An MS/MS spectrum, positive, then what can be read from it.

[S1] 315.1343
100.1124  9; 110.0603  6 = C6H8NO+; 111.0442  10 = C6H7O2+; 128.0706  5 = C6H10NO2+; 205.1664  31; 209.1647  6; 210.1488  20; 211.1519  12; 219.1638  49; 227.1175  7 = C14H15N2O+; 227.1751  6; 240.0891  15 = C14H12N2O2+•; 255.1126  100 = C15H15N2O2+; 269.1282  11 = C16H17N2O2+; 282.6953  9; 287.1387  6 = C16H19N2O3+; 297.1232  82 = C17H17N2O3+; 315.1335  11 = C17H19N2O4+ (precursor)
What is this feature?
Likely formula C17H18N2O4 ([M+H]+, ion C17H19N2O4+). Estimated probability 0.90. Retention 731 s.

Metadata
Organism or sample type: Euploea core
Mass spectrometer: Q Exactive
Study design: Untargeted metabolomics of a gut segment (midgut, MG1) from the butterfly Euploea core.
Data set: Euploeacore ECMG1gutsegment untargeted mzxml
